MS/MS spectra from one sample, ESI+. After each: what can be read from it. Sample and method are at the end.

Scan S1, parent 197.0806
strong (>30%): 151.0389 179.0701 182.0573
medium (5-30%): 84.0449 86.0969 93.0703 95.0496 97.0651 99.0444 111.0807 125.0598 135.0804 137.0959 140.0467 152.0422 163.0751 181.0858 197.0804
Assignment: Composition C10H13O4+; not identified further. Confidence 1.00. Retention 109 s.
Peak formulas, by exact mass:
- m/z 93.0703 C7H9+ (C3H4O4 lost)
- m/z 95.0496 C6H7O+ (C4H6O3 lost)
- m/z 97.0651 C6H9O+ (C4H4O3 lost)
- m/z 99.0444 C5H7O2+ (C5H6O2 lost)
- m/z 111.0807 C7H11O+ (C3H2O3 lost)
- m/z 125.0598 C7H9O2+ (C3H4O2 lost)
- m/z 135.0804 C9H11O+ (CH2O3 lost)
- m/z 140.0467 C7H8O3+•
- m/z 151.0389 C8H7O3+ (C2H6O lost)
- m/z 179.0701 C10H11O3+ (H2O lost)
- m/z 182.0573 C9H10O4+•
- m/z 197.0804 precursor

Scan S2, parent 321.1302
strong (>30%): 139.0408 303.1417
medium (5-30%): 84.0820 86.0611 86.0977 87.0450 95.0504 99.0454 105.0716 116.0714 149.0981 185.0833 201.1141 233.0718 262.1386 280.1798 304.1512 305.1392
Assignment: No confident match or formula. Retention 98 s.

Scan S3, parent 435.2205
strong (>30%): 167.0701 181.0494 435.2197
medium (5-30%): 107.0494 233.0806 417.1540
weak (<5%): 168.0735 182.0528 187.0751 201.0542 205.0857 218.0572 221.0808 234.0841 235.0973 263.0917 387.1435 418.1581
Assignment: Likely formula C18H36O10 ([M+Na]+, ion C18H36NaO10+). Another ion of the same compound would help confirm this. Confidence 0.92. Retention 148 s.
Peak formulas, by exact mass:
- m/z 107.0494 C7H7O+
- m/z 167.0701 C9H11O3+
- m/z 181.0494 C9H9O4+
- m/z 187.0751 C12H11O2+
- m/z 201.0542 C12H9O3+
- m/z 205.0857 C12H13O3+
- m/z 221.0808 C12H13O4+
- m/z 233.0806 C13H13O4+
- m/z 235.0973 C13H15O4+
- m/z 435.2197 precursor

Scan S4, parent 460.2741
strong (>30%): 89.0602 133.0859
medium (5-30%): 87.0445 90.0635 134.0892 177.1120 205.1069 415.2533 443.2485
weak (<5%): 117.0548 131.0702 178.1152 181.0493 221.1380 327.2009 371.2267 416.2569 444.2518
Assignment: Likely formula C19H38O11 ([M+NH4]+, ion C19H42NO11+). Likely class: Carboxylic acids and derivatives. Confidence 0.94. Retention 147 s.
Peak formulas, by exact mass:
- m/z 87.0445 C4H7O2+
- m/z 89.0602 C4H9O2+
- m/z 177.1120 C8H17O4+
- m/z 205.1069 C9H17O5+
- m/z 415.2533 C18H39O10+ (CH3NO lost)
- m/z 443.2485 C19H39O11+ (NH3 lost)
Structure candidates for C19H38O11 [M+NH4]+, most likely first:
- O=COCCOCCOCCOCCOCCOCCOCCOCCOCCO (in silico): 0.18
- O=C(O)CCOCCOCCOCCOCCOCCOCCOCCOCCO: 0.12
- none of these: 0.70

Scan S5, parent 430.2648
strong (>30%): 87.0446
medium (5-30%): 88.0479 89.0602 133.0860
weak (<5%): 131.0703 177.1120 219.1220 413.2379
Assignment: Likely formula C18H36O10 ([M+NH4]+, ion C18H40NO10+). Confidence 1.00. Retention 148 s.
Peak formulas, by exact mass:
- m/z 87.0446 C4H7O2+
- m/z 89.0602 C4H9O2+
- m/z 177.1120 C8H17O4+
- m/z 413.2379 C18H37O10+ (NH3 lost)
Structure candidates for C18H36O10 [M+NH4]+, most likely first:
- CC(=O)OCCOCCOCCOCCOCCOCCOCCOCCO (in silico): 0.19
- OCCOCCOCCOC=COCCOCCOCCOCCOCCO: 0.04
- none of these: 0.77

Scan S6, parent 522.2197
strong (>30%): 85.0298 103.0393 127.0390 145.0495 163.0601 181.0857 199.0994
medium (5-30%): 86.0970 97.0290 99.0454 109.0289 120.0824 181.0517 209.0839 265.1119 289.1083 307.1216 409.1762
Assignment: Composition C22H36NO13+; not identified further. Confidence 0.99. Retention 121 s.
Peak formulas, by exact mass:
- m/z 97.0290 C5H5O2+
- m/z 103.0393 C4H7O3+
- m/z 109.0289 C6H5O2+
- m/z 127.0390 C6H7O3+
- m/z 145.0495 C6H9O4+
- m/z 163.0601 C6H11O5+
- m/z 181.0857 C10H13O3+
- m/z 199.0994 C13H13NO+•

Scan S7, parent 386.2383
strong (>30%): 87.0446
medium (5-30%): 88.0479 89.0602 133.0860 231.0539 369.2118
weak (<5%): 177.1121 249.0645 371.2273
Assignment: Likely formula C16H32O9 ([M+NH4]+, ion C16H36NO9+). Confidence 0.98. Retention 141 s.
Peak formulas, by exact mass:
- m/z 87.0446 C4H7O2+
- m/z 89.0602 C4H9O2+
- m/z 177.1121 C8H17O4+
- m/z 369.2118 C16H33O9+ (NH3 lost)
Structure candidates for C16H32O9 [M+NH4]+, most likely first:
- CC(=O)OCCOCCOCCOCCOCCOCCOCCO (in silico): 0.07
- COC(=O)CCOCCOCCOCCOCCOCCOCCO: 0.03
- none of these: 0.90

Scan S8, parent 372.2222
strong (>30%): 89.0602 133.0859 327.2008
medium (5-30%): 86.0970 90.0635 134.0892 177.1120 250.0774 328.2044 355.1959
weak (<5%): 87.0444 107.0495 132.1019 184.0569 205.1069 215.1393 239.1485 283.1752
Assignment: Likely formula C15H30O9 ([M+NH4]+, ion C15H34NO9+). Confidence 0.95. Retention 131 s.
Peak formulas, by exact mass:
- m/z 89.0602 C4H9O2+
- m/z 177.1120 C8H17O4+ (C7H17NO5 lost)
- m/z 327.2008 C14H31O8+ (CH3NO lost)
- m/z 355.1959 C15H31O9+ (NH3 lost)
Structure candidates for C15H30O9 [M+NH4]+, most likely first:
- O=C(O)CCOCCOCCOCCOCCOCCOCCO: 0.43
- COC(=O)COCCOCCOCCOCCOCCOCCO: 0.09
- none of these: 0.48

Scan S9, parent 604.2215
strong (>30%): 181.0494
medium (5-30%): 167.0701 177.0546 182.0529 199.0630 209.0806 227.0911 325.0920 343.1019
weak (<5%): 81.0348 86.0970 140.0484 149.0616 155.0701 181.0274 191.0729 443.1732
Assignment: Likely formula C26H34O15 ([M+NH4]+, ion C26H38NO15+). Confidence 1.00. Retention 124 s.
Peak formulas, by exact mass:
- m/z 155.0701 C8H11O3+
- m/z 167.0701 C9H11O3+
- m/z 177.0546 C10H9O3+
- m/z 181.0494 C9H9O4+
- m/z 209.0806 C11H13O4+
- m/z 227.0911 C11H15O5+
- m/z 325.0920 C15H17O8+
- m/z 343.1019 C15H19O9+
Structure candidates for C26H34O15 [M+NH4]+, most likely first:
- COc1cc(C(=O)OCC2OC(OC(CO)C(O)c3cc(OC)c(O)c(OC)c3)C(O)C(O)C2O)cc(OC)c1O: 0.45
- COc1cc(C(=O)OCC2OC(Oc3c(OC)cc(C(O)C(O)CO)cc3OC)C(O)C(O)C2O)cc(OC)c1O (in silico): 0.10
- none of these: 0.45

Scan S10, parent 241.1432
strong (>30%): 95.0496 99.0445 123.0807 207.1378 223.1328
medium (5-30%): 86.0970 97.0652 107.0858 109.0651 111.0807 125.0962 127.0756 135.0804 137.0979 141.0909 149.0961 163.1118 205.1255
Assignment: C13H21O4+ fits the precursor and fragments; [M+H]+ of C13H20O4. Structure not assigned. Retention 126 s.
Peak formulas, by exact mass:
- m/z 95.0496 C6H7O+ (C7H14O3 lost)
- m/z 97.0652 C6H9O+ (C7H12O3 lost)
- m/z 99.0445 C5H7O2+ (C8H14O2 lost)
- m/z 107.0858 C8H11+ (C5H10O4 lost)
- m/z 109.0651 C7H9O+ (C6H12O3 lost)
- m/z 111.0807 C7H11O+ (C6H10O3 lost)
- m/z 123.0807 C8H11O+ (C5H10O3 lost)
- m/z 125.0962 C8H13O+ (C5H8O3 lost)
- m/z 127.0756 C7H11O2+ (C6H10O2 lost)
- m/z 135.0804 C9H11O+ (C4H10O3 lost)
- m/z 141.0909 C8H13O2+ (C5H8O2 lost)
- m/z 149.0961 C10H13O+ (C3H8O3 lost)
- m/z 163.1118 C11H15O+ (C2H6O3 lost)
- m/z 223.1328 C13H19O3+ (H2O lost)

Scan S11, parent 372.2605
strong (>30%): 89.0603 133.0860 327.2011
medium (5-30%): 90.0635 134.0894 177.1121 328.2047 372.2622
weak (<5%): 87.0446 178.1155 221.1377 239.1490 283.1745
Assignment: Likely formula C16H34O8 ([M+NH4]+, ion C16H38NO8+). Confidence 0.94. Retention 112 s.
Peak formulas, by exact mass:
- m/z 89.0603 C4H9O2+
- m/z 177.1121 C8H17O4+ (C8H21NO4 lost)
- m/z 283.1745 C12H27O7+ (C4H11NO lost)
- m/z 327.2011 C14H31O8+ (C2H7N lost)
- m/z 372.2622 precursor
Structure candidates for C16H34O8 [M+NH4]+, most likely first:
- CCOCCOCCOCCOCCOCCOCCOCCO: 0.20
- none of these: 0.80

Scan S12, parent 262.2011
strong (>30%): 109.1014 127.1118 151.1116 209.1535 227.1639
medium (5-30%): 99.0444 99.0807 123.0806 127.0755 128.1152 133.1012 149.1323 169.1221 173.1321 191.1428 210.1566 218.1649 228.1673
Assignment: Likely formula C13H24O4 ([M+NH4]+, ion C13H28NO4+). Confidence 0.99. Retention 151 s.
Peak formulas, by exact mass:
- m/z 99.0444 C5H7O2+ (C8H21NO2 lost)
- m/z 99.0807 C6H11O+ (C7H17NO3 lost)
- m/z 109.1014 C8H13+ (C5H15NO4 lost)
- m/z 123.0806 C8H11O+ (C5H17NO3 lost)
- m/z 127.0755 C7H11O2+ (C6H17NO2 lost)
- m/z 127.1118 C8H15O+ (C5H13NO3 lost)
- m/z 149.1323 C11H17+ (C2H11NO4 lost)
- m/z 151.1116 C10H15O+ (C3H13NO3 lost)
- m/z 169.1221 C10H17O2+ (C3H11NO2 lost)
- m/z 173.1321 C13H17+ (H11NO4 lost)
- m/z 191.1428 C13H19O+ (H9NO3 lost)
- m/z 209.1535 C13H21O2+ (2 H2O + NH3 lost)
- m/z 227.1639 C13H23O3+ (H2O + NH3 lost)
Structure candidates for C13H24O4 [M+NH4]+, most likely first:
- CC(=O)CCC(O)C1(C)CCC(C(C)(C)O)O1: 0.11
- none of these: 0.89

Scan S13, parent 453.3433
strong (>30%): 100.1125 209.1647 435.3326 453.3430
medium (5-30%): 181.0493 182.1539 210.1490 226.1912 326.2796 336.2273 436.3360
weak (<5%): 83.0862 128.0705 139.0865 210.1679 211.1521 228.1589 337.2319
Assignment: Composition C24H45N4O4+; not identified further. Confidence 1.00. Retention 149 s.
Peak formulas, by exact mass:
- m/z 83.0862 C6H11+
- m/z 100.1125 C6H14N+
- m/z 128.0705 C6H10NO2+
- m/z 139.0865 C7H11N2O+
- m/z 181.0493 C9H9O4+
- m/z 182.1539 C11H20NO+
- m/z 209.1647 C12H21N2O+
- m/z 210.1490 C12H20NO2+
- m/z 226.1912 C12H24N3O+
- m/z 228.1589 C12H22NO3+
- m/z 326.2796 C18H36N3O2+ (C6H9NO2 lost)
- m/z 336.2273 C18H30N3O3+ (C6H15NO lost)
- m/z 435.3326 C24H43N4O3+ (H2O lost)
- m/z 453.3430 precursor

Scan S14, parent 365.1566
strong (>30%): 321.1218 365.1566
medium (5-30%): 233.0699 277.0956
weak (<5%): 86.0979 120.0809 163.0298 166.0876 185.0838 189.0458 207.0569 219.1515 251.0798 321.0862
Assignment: No annotation. Retention 94 s.

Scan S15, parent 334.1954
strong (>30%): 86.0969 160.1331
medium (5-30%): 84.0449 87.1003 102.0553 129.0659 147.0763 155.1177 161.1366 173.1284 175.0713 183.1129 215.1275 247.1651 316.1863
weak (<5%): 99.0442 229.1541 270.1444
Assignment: Likely formula C14H27N3O6 ([M+H]+, ion C14H28N3O6+). Confidence 0.97. Retention 134 s.
Peak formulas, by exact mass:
- m/z 84.0449 C4H6NO+
- m/z 86.0969 C5H12N+
- m/z 102.0553 C4H8NO2+
- m/z 129.0659 C5H9N2O2+
- m/z 147.0763 C5H11N2O3+ (C9H17NO3 lost)
- m/z 155.1177 C8H15N2O+ (C6H13NO5 lost)
- m/z 160.1331 C8H18NO2+ (C6H10N2O4 lost)
- m/z 173.1284 C8H17N2O2+ (C6H11NO4 lost)
- m/z 175.0713 C6H11N2O4+ (C8H17NO2 lost)
- m/z 183.1129 C9H15N2O2+ (C5H13NO4 lost)
- m/z 215.1275 C11H19O4+ (C3H9N3O2 lost)
- m/z 229.1541 C11H21N2O3+ (C3H7NO3 lost)
- m/z 247.1651 C11H23N2O4+ (C3H5NO2 lost)
- m/z 316.1863 C14H26N3O5+ (H2O lost)
Structure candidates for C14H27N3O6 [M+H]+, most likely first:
- CCOC(=O)C(CC(C)C)NC(=O)C(CO)NC(=O)C(N)CO (in silico): 0.12
- none of these: 0.88

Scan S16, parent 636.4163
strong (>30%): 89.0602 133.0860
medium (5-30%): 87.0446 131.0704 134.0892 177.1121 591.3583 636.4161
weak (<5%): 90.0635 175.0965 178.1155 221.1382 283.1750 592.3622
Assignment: Likely formula C28H58O14 ([M+NH4]+, ion C28H62NO14+). Confidence 0.94. Retention 149 s.
Peak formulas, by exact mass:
- m/z 87.0446 C4H7O2+
- m/z 89.0602 C4H9O2+
- m/z 131.0704 C6H11O3+
- m/z 177.1121 C8H17O4+
- m/z 221.1382 C10H21O5+
- m/z 591.3583 C26H55O14+ (C2H7N lost)
- m/z 636.4161 precursor
Structure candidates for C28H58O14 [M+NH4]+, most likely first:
- CCOCCOCCOCCOCCOCCOCCOCCOCCOCCOCCOCCOCCOCCO: 0.19
- OCCOCCOCCOCCOCCOCCOCCCCOCCOCCOCCOCCOCCOCCO (in silico): 0.13
- none of these: 0.68

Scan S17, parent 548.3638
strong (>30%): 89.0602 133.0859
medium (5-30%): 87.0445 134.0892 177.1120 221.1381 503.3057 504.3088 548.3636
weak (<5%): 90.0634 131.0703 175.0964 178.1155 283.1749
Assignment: Likely formula C24H50O12 ([M+NH4]+, ion C24H54NO12+). Confidence 0.94. Retention 139 s.
Peak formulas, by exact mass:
- m/z 87.0445 C4H7O2+
- m/z 89.0602 C4H9O2+
- m/z 177.1120 C8H17O4+
- m/z 221.1381 C10H21O5+
- m/z 503.3057 C22H47O12+ (C2H7N lost)
- m/z 548.3636 precursor
Structure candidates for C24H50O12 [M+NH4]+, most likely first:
- CCOCCOCCOCCOCCOCCOCCOCCOCCOCCOCCOCCO (in silico): 0.13
- none of these: 0.87

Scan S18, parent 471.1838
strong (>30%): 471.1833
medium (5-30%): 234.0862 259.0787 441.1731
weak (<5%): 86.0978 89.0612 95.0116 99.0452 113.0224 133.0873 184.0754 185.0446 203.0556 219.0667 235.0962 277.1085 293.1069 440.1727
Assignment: Unknown. Retention 125 s.

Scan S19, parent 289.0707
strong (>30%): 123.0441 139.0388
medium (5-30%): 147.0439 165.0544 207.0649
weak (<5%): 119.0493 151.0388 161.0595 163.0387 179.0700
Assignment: Composition C15H13O6+; not identified further. Confidence 0.99. Retention 105 s.
Peak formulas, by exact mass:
- m/z 123.0441 C7H7O2+ (C8H6O4 lost)
- m/z 139.0388 C7H7O3+ (C8H6O3 lost)
- m/z 147.0439 C9H7O2+ (C6H6O4 lost)
- m/z 161.0595 C10H9O2+ (C5H4O4 lost)
- m/z 165.0544 C9H9O3+ (C6H4O3 lost)
- m/z 207.0649 C11H11O4+ (C4H2O2 lost)

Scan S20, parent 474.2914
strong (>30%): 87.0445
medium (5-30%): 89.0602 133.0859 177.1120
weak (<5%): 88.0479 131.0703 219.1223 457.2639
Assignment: Likely formula C20H40O11 ([M+NH4]+, ion C20H44NO11+). Confidence 1.00. Retention 153 s.
Peak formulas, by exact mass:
- m/z 87.0445 C4H7O2+
- m/z 89.0602 C4H9O2+
- m/z 177.1120 C8H17O4+
Structure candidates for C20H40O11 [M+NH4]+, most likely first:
- CC(=O)OCCOCCOCCOCCOCCOCCOCCOCCOCCO (in silico): 0.23
- none of these: 0.77

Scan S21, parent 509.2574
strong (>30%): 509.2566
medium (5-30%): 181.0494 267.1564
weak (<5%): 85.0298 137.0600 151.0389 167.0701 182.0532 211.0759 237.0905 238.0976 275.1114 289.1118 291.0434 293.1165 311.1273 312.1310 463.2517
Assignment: Likely formula C21H42O12 ([M+Na]+, ion C21H42NaO12+). Likely class: Carboxylic acids and derivatives. Another ion of the same compound would help confirm this. Confidence 0.92. Retention 153 s.
Peak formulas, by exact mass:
- m/z 137.0600 C8H9O2+
- m/z 151.0389 C8H7O3+
- m/z 167.0701 C9H11O3+
- m/z 181.0494 C9H9O4+
- m/z 211.0759 C14H11O2+
- m/z 237.0905 C16H13O2+
- m/z 267.1564 C13H24NaO4+
- m/z 289.1118 C9H21O10+
- m/z 463.2517 C20H40NaO10+ (CH2O2 lost)
- m/z 509.2566 precursor

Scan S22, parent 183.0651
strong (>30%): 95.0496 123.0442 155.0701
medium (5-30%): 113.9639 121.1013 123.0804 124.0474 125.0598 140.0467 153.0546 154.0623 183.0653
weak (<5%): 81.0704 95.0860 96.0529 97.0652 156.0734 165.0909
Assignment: Likely formula C9H10O4 ([M+H]+, ion C9H11O4+). Confidence 0.98. Retention 137 s.
Peak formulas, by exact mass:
- m/z 95.0496 C6H7O+ (C3H4O3 lost)
- m/z 95.0860 C7H11+ (C2O4 lost)
- m/z 123.0442 C7H7O2+ (C2H4O2 lost)
- m/z 125.0598 C7H9O2+ (C2H2O2 lost)
- m/z 140.0467 C7H8O3+•
- m/z 153.0546 C8H9O3+ (CH2O lost)
- m/z 155.0701 C8H11O3+ (CO lost)
- m/z 183.0653 precursor
Structure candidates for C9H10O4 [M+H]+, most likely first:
- Syringaldehyde, COc1cc(C=O)cc(OC)c1O: 0.29
- 5-hydroxy-2,4-dimethoxybenzaldehyde, COc1cc(OC)c(C=O)cc1O: 0.03
- 4-hydroxy-2,5-dimethoxybenzaldehyde, COc1cc(C=O)c(OC)cc1O: 0.03
- none of these: 0.65

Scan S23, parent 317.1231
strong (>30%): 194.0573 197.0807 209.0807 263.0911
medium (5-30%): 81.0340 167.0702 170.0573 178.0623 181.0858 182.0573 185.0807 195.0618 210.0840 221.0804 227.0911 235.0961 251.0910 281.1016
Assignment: Likely formula C14H20O8 ([M+H]+, ion C14H21O8+). Confidence 0.97. Retention 110 s.
Peak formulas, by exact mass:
- m/z 81.0340 C5H5O+
- m/z 167.0702 C9H11O3+ (C5H10O5 lost)
- m/z 170.0573 C8H10O4+•
- m/z 178.0623 C10H10O3+•
- m/z 181.0858 C10H13O3+ (C4H8O5 lost)
- m/z 182.0573 C9H10O4+•
- m/z 185.0807 C9H13O4+ (C5H8O4 lost)
- m/z 194.0573 C10H10O4+•
- m/z 197.0807 C10H13O4+ (C4H8O4 lost)
- m/z 209.0807 C11H13O4+ (C3H8O4 lost)
- m/z 221.0804 C12H13O4+ (C2H8O4 lost)
- m/z 227.0911 C11H15O5+ (C3H6O3 lost)
- m/z 235.0961 C13H15O4+ (CH6O4 lost)
- m/z 251.0910 C13H15O5+ (CH6O3 lost)
- m/z 263.0911 C14H15O5+ (3 H2O lost)
- m/z 281.1016 C14H17O6+ (2 H2O lost)

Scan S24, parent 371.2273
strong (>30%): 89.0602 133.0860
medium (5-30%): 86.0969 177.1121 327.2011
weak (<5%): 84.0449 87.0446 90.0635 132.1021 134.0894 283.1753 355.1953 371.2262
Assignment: C16H34O9, seen as [M+H]+; assigned to Octaethylene glycol, OCCOCCOCCOCCOCCOCCOCCOCCO. Likely class: Organooxygen compounds. Confidence 0.91. Retention 125 s.
Peak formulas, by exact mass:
- m/z 89.0602 C4H9O2+ from *CCOCCO
- m/z 177.1121 C8H17O4+ from *CCOCCOCCOCCO
- m/z 327.2011 C14H31O8+ (C2H4O lost)
- m/z 371.2262 precursor
Structure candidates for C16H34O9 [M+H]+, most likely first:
- Octaethylene glycol, OCCOCCOCCOCCOCCOCCOCCOCCO: 0.91
- none of these: 0.09

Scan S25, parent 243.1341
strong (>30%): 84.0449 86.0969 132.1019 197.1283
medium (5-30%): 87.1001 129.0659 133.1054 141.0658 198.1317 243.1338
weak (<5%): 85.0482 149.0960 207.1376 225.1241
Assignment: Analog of Pyroglutamylvaline (CC(C)C(NC(=O)C1CCC(=O)N1)C(=O)O); mass difference +14.0157, +CH2. That gives C11H18N2O4 ([M+H]+). Likely change: one more CH2 (methylated form or homolog). Treat the relationship as a lead only. Retention 119 s.
Peak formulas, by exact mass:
- m/z 84.0449 C4H6NO+ (C7H13NO3 lost)
- m/z 86.0969 C5H12N+ (C6H7NO4 lost)
- m/z 129.0659 C5H9N2O2+ (C6H10O2 lost)
- m/z 132.1019 C6H14NO2+ (C5H5NO2 lost)
- m/z 197.1283 C10H17N2O2+ (CH2O2 lost)
- m/z 225.1241 C11H17N2O3+ (H2O lost)
- m/z 243.1338 precursor

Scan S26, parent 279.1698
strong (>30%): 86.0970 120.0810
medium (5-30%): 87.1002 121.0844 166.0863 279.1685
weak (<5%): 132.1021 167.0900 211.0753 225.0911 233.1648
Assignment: Level 3: C15H22N2O3 | [M+H]+ | H-Leu-Phe-OH or isomer | CC(C)CC(N)C(=O)NC(Cc1ccccc1)C(=O)O Could also be H-Phe-Leu-OH (CC(C)CC(NC(=O)C(N)Cc1ccccc1)C(=O)O). Retention 138 s.
Peak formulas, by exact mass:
- m/z 86.0970 C5H12N+ (C10H11NO3 lost)
- m/z 120.0810 C8H10N+ (C7H13NO3 lost)
- m/z 166.0863 C9H12NO2+ (C6H11NO lost)
- m/z 279.1685 precursor

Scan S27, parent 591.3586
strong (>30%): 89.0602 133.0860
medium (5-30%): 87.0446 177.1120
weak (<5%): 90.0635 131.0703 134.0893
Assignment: [M+H]+ of HO-PEG13-OH (C26H54O14); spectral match. C(O)COCCOCCOCCOCCOCCOCCOCCOCCOCCOCCOCCOCCO. Retention 149 s.
Peak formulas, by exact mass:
- m/z 87.0446 C4H7O2+
- m/z 89.0602 C4H9O2+ from *CCOCCO
- m/z 131.0703 C6H11O3+
- m/z 177.1120 C8H17O4+ from *CCOCCOCCOCCO

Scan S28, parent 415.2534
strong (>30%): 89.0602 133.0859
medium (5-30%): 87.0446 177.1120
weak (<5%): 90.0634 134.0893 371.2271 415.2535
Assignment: C18H38O10, seen as [M+H]+. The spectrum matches Nonaethylene glycol, OCCOCCOCCOCCOCCOCCOCCOCCOCCO (MSI level 2). Retention 124 s.
Peak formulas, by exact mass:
- m/z 87.0446 C4H7O2+
- m/z 89.0602 C4H9O2+ from *CCOCCO
- m/z 177.1120 C8H17O4+ from *CCOCCOCCOCCO
- m/z 371.2271 C16H35O9+ (C2H4O lost)
- m/z 415.2535 precursor

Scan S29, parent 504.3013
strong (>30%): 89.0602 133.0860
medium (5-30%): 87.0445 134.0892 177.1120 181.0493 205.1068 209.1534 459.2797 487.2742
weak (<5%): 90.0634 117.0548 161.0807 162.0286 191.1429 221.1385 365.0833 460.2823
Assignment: Likely formula C21H42O12 ([M+NH4]+, ion C21H46NO12+). Confidence 0.97. Retention 152 s.
Peak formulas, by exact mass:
- m/z 87.0445 C4H7O2+
- m/z 89.0602 C4H9O2+
- m/z 117.0548 C5H9O3+
- m/z 177.1120 C8H17O4+
- m/z 181.0493 C9H9O4+
- m/z 205.1068 C9H17O5+
- m/z 209.1534 C13H21O2+
- m/z 459.2797 C20H43O11+ (CH3NO lost)
- m/z 487.2742 C21H43O12+ (NH3 lost)
Structure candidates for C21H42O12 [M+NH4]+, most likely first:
- O=C(O)CCOCCOCCOCCOCCOCCOCCOCCOCCOCCO: 0.15
- COC(=O)COCCOCCOCCOCCOCCOCCOCCOCCOCCO: 0.07
- none of these: 0.78

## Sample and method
Source: Homo sapiens
MS platform: Q Exactive
Preparation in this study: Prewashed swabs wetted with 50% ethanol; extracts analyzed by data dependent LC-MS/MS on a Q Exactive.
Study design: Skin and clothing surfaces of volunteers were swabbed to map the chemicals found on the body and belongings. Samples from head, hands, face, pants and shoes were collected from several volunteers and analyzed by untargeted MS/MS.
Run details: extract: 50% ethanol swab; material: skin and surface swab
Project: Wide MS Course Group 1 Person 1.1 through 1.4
